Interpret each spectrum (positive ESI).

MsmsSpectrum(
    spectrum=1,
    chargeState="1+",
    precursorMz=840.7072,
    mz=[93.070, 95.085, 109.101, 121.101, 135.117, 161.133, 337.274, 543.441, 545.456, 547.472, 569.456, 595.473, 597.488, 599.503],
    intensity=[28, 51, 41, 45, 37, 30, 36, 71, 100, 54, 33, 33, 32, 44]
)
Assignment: Level 3: TG 50:6 | C53H90O6 | [M+NH4]+. It comes off at 1542 s.
Assigned peaks: 599.503 C39H67O4+; 597.488 C39H65O4+; 595.473 C39H63O4+; 569.456 C37H61O4+; 547.472 C35H63O4+; 545.456 C35H61O4+; 543.441 C35H59O4+; 337.274 C21H37O3+; 161.133 C12H17+; 135.117 C10H15+; 121.101 C9H13+; 109.101 C8H13+; 95.085 C7H11+; 93.070 C7H9+

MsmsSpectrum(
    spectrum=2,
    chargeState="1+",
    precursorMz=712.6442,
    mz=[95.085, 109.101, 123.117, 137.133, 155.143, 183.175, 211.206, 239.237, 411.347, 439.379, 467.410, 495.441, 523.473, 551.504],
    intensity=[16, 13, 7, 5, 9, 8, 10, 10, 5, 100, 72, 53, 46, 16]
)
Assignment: Level 3: TG 40:0 | C43H82O6 | [M+NH4]+. It comes off at 1547 s.
Assigned peaks: 551.504 C35H67O4+; 523.473 C33H63O4+; 495.441 C31H59O4+; 467.410 C29H55O4+; 439.379 C27H51O4+; 411.347 C25H47O4+; 239.237 C16H31O+; 211.206 C14H27O+; 183.175 C12H23O+; 155.143 C10H19O+; 137.133 C10H17+; 123.117 C9H15+; 109.101 C8H13+; 95.085 C7H11+

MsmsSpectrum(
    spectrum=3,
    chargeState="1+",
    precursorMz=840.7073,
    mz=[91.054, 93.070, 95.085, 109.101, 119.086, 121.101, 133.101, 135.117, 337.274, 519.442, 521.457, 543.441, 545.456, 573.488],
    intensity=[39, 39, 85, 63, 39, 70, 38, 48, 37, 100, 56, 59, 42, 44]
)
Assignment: triacylglycerol; TG 50:6; C53H90O6; [M+NH4]+. Sum composition; the individual chains are not resolved. It comes off at 1551 s.
Assigned peaks: 573.488 C37H65O4+; 545.456 C35H61O4+; 543.441 C35H59O4+; 521.457 C33H61O4+; 519.442 C33H59O4+; 337.274 C21H37O3+; 135.117 C10H15+; 133.101 C10H13+; 121.101 C9H13+; 119.086 C9H11+; 109.101 C8H13+; 95.085 C7H11+; 93.070 C7H9+; 91.054 C7H7+

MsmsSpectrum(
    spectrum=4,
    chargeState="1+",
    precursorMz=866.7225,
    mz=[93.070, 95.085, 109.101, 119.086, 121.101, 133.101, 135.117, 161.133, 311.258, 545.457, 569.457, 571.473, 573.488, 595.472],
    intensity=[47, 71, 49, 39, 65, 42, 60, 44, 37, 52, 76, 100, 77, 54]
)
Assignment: triacylglycerol; TG 52:7; C55H92O6; [M+NH4]+. It comes off at 1552 s.
Assigned peaks: 595.472 C39H63O4+; 573.488 C37H65O4+; 571.473 C37H63O4+; 569.457 C37H61O4+; 545.457 C35H61O4+; 311.258 C19H35O3+; 161.133 C12H17+; 135.117 C10H15+; 133.101 C10H13+; 121.101 C9H13+; 119.086 C9H11+; 109.101 C8H13+; 95.085 C7H11+; 93.070 C7H9+

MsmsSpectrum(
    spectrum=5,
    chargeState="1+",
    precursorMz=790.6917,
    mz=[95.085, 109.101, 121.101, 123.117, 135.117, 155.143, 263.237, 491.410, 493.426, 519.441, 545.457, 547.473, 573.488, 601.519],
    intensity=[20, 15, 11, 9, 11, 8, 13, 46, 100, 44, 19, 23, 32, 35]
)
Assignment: Level 3: TG 46:3 | C49H88O6 | [M+NH4]+. It comes off at 1554 s.
Assigned peaks: 601.519 C39H69O4+; 573.488 C37H65O4+; 547.473 C35H63O4+; 545.457 C35H61O4+; 519.441 C33H59O4+; 493.426 C31H57O4+; 491.410 C31H55O4+; 263.237 C18H31O+; 155.143 C10H19O+; 135.117 C10H15+; 123.117 C9H15+; 121.101 C9H13+; 109.101 C8H13+; 95.085 C7H11+

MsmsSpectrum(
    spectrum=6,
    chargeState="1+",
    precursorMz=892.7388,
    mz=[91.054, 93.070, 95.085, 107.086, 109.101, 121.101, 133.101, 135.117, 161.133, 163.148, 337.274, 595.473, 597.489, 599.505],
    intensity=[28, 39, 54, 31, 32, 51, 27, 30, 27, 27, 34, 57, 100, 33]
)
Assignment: [M+NH4]+ of TG 54:8, C57H94O6 (rule-based lipid annotation). It comes off at 1555 s.
Assigned peaks: 599.505 C39H67O4+; 597.489 C39H65O4+; 595.473 C39H63O4+; 337.274 C21H37O3+; 163.148 C12H19+; 161.133 C12H17+; 135.117 C10H15+; 133.101 C10H13+; 121.101 C9H13+; 109.101 C8H13+; 107.086 C8H11+; 95.085 C7H11+; 93.070 C7H9+; 91.054 C7H7+

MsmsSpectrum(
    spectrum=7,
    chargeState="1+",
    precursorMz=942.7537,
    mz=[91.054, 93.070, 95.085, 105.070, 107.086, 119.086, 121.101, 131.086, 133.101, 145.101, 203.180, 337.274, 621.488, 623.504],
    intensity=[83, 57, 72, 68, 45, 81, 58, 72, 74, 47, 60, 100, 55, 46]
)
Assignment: Lipid: TG 58:11 (C61H96O6, [M+NH4]+). It comes off at 1558 s.
Assigned peaks: 623.504 C41H67O4+; 621.488 C41H65O4+; 337.274 C21H37O3+; 203.180 C15H23+; 145.101 C11H13+; 133.101 C10H13+; 131.086 C10H11+; 121.101 C9H13+; 119.086 C9H11+; 107.086 C8H11+; 105.070 C8H9+; 95.085 C7H11+; 93.070 C7H9+; 91.054 C7H7+

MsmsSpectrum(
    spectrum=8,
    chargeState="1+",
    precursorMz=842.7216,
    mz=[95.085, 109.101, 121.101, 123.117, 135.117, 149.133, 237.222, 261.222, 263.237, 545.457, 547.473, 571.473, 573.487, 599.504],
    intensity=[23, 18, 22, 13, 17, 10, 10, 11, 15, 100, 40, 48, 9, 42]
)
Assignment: triacylglycerol; TG 50:5; C53H92O6; [M+NH4]+. It comes off at 1562 s.
Assigned peaks: 599.504 C39H67O4+; 573.487 C37H65O4+; 571.473 C37H63O4+; 547.473 C35H63O4+; 545.457 C35H61O4+; 263.237 C18H31O+; 261.222 C18H29O+; 237.222 C16H29O+; 149.133 C11H17+; 135.117 C10H15+; 123.117 C9H15+; 121.101 C9H13+; 109.101 C8H13+; 95.085 C7H11+

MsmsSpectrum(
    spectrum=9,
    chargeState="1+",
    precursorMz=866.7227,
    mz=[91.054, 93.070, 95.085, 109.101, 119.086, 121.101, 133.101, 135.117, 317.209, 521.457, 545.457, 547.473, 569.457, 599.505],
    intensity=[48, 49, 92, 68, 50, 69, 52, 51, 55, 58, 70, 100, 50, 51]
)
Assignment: [M+NH4]+ of TG 52:7, C55H92O6 (rule-based lipid annotation). It comes off at 1563 s.
Assigned peaks: 599.505 C39H67O4+; 569.457 C37H61O4+; 547.473 C35H63O4+; 545.457 C35H61O4+; 521.457 C33H61O4+; 135.117 C10H15+; 133.101 C10H13+; 121.101 C9H13+; 119.086 C9H11+; 109.101 C8H13+; 95.085 C7H11+; 93.070 C7H9+; 91.054 C7H7+

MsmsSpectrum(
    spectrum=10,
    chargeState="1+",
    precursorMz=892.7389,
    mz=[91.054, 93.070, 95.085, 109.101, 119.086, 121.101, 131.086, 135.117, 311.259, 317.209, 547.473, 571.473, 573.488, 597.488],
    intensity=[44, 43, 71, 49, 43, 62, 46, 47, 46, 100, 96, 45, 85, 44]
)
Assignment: triacylglycerol; TG 54:8; C57H94O6; [M+NH4]+. It comes off at 1568 s.
Assigned peaks: 597.488 C39H65O4+; 573.488 C37H65O4+; 571.473 C37H63O4+; 547.473 C35H63O4+; 311.259 C19H35O3+; 135.117 C10H15+; 131.086 C10H11+; 121.101 C9H13+; 119.086 C9H11+; 109.101 C8H13+; 95.085 C7H11+; 93.070 C7H9+; 91.054 C7H7+

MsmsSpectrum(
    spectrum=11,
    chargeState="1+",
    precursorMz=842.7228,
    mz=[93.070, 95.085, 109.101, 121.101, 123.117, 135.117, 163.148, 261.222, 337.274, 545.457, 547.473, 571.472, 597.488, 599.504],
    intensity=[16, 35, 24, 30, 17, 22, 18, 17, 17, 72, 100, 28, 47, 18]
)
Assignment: [M+NH4]+ of TG 50:5, C53H92O6 (rule-based lipid annotation). It comes off at 1573 s.
Assigned peaks: 599.504 C39H67O4+; 597.488 C39H65O4+; 571.472 C37H63O4+; 547.473 C35H63O4+; 545.457 C35H61O4+; 337.274 C21H37O3+; 261.222 C18H29O+; 163.148 C12H19+; 135.117 C10H15+; 123.117 C9H15+; 121.101 C9H13+; 109.101 C8H13+; 95.085 C7H11+; 93.070 C7H9+

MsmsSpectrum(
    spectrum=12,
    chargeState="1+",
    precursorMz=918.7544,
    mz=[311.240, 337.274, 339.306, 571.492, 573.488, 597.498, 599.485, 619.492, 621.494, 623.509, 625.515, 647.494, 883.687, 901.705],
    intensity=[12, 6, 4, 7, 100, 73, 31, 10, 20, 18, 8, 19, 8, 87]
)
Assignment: Ion formula C59H100NO6+; adduct and structure open. Class: Glycerolipids. (p = 0.90). It comes off at 1576 s.
Assigned peaks: 647.494 C42H65NO4+•; 623.509 C37H69NO6+•; 621.494 C37H67NO6+•; 619.492 C38H67O6+; 573.488 C37H65O4+; 571.492 C34H67O6+; 339.306 C25H39+; 337.274 C21H37O3+

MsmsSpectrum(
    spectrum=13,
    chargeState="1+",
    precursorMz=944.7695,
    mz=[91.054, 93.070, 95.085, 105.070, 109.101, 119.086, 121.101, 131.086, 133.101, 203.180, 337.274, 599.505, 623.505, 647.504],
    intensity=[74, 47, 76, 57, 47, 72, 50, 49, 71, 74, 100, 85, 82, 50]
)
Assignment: Level 3: TG 58:10 | C61H98O6 | [M+NH4]+. It comes off at 1580 s.
Assigned peaks: 647.504 C43H67O4+; 623.505 C41H67O4+; 599.505 C39H67O4+; 337.274 C21H37O3+; 203.180 C15H23+; 133.101 C10H13+; 131.086 C10H11+; 121.101 C9H13+; 119.086 C9H11+; 109.101 C8H13+; 105.070 C8H9+; 95.085 C7H11+; 93.070 C7H9+; 91.054 C7H7+

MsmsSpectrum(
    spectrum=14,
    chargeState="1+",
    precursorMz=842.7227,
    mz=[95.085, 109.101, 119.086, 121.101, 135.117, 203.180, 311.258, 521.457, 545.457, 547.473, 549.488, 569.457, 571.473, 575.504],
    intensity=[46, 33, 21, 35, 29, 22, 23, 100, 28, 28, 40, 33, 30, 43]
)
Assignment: Level 3: TG 50:5 | C53H92O6 | [M+NH4]+. It comes off at 1583 s.
Assigned peaks: 575.504 C37H67O4+; 571.473 C37H63O4+; 569.457 C37H61O4+; 549.488 C35H65O4+; 547.473 C35H63O4+; 545.457 C35H61O4+; 521.457 C33H61O4+; 311.258 C19H35O3+; 203.180 C15H23+; 135.117 C10H15+; 121.101 C9H13+; 119.086 C9H11+; 109.101 C8H13+; 95.085 C7H11+

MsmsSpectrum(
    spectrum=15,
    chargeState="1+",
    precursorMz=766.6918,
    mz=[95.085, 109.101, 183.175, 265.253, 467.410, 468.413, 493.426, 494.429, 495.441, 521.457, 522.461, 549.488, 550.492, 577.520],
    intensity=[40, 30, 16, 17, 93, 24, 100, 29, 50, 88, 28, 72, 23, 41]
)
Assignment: Level 3: TG 44:1 | C47H88O6 | [M+NH4]+. It comes off at 1583 s.
Assigned peaks: 577.520 C37H69O4+; 549.488 C35H65O4+; 521.457 C33H61O4+; 495.441 C31H59O4+; 493.426 C31H57O4+; 467.410 C29H55O4+; 265.253 C18H33O+; 183.175 C12H23O+; 109.101 C8H13+; 95.085 C7H11+

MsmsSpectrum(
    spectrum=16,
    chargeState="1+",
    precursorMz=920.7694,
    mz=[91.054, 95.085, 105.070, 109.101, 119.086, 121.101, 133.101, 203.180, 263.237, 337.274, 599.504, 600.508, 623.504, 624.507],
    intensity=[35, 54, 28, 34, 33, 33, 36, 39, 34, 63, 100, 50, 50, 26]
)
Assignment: Level 3: TG 56:8 | C59H98O6 | [M+NH4]+. Sum composition; the individual chains are not resolved. It comes off at 1588 s.
Assigned peaks: 623.504 C41H67O4+; 599.504 C39H67O4+; 337.274 C21H37O3+; 263.237 C18H31O+; 203.180 C15H23+; 133.101 C10H13+; 121.101 C9H13+; 119.086 C9H11+; 109.101 C8H13+; 105.070 C8H9+; 95.085 C7H11+; 91.054 C7H7+

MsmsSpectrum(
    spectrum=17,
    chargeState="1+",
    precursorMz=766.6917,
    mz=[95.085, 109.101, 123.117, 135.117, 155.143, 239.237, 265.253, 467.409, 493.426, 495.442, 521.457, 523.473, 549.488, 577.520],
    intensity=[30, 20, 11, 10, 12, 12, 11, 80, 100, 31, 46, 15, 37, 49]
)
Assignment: [M+NH4]+ of TG 44:1, C47H88O6 (rule-based lipid annotation). Sum composition; the individual chains are not resolved. It comes off at 1591 s.
Assigned peaks: 577.520 C37H69O4+; 549.488 C35H65O4+; 523.473 C33H63O4+; 521.457 C33H61O4+; 495.442 C31H59O4+; 493.426 C31H57O4+; 467.409 C29H55O4+; 265.253 C18H33O+; 239.237 C16H31O+; 155.143 C10H19O+; 135.117 C10H15+; 123.117 C9H15+; 109.101 C8H13+; 95.085 C7H11+

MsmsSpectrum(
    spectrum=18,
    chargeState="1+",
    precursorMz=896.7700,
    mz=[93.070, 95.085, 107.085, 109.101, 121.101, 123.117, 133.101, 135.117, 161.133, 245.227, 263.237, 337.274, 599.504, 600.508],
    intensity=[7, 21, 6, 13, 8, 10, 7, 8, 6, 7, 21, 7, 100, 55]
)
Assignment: triacylglycerol; TG 54:6; C57H98O6; [M+NH4]+. It comes off at 1596 s.
Assigned peaks: 599.504 C39H67O4+; 337.274 C21H37O3+; 263.237 C18H31O+; 245.227 C18H29+; 161.133 C12H17+; 135.117 C10H15+; 133.101 C10H13+; 123.117 C9H15+; 121.101 C9H13+; 109.101 C8H13+; 107.085 C8H11+; 95.085 C7H11+; 93.070 C7H9+

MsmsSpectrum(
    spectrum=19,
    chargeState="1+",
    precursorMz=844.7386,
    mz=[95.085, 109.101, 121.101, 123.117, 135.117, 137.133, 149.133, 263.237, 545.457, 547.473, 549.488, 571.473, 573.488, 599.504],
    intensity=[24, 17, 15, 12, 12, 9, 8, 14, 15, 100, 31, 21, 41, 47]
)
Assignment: [M+NH4]+ of TG 50:4, C53H94O6 (rule-based lipid annotation). It comes off at 1598 s.
Assigned peaks: 599.504 C39H67O4+; 573.488 C37H65O4+; 571.473 C37H63O4+; 549.488 C35H65O4+; 547.473 C35H63O4+; 545.457 C35H61O4+; 263.237 C18H31O+; 149.133 C11H17+; 137.133 C10H17+; 135.117 C10H15+; 123.117 C9H15+; 121.101 C9H13+; 109.101 C8H13+; 95.085 C7H11+

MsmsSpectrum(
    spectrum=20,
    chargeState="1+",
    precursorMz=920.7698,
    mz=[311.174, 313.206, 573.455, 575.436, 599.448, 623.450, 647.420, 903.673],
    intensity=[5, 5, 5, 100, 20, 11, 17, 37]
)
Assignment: Ion formula C59H102NO6+; adduct and structure open. (p = 0.92). It comes off at 1608 s.
Assigned peaks: 575.436 C38H57NO3+•

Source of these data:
Acquired on: LTQ Velos ETD
Method: LC-MS/MS lipidomics, positive mode
Run type: pooled QC
Project: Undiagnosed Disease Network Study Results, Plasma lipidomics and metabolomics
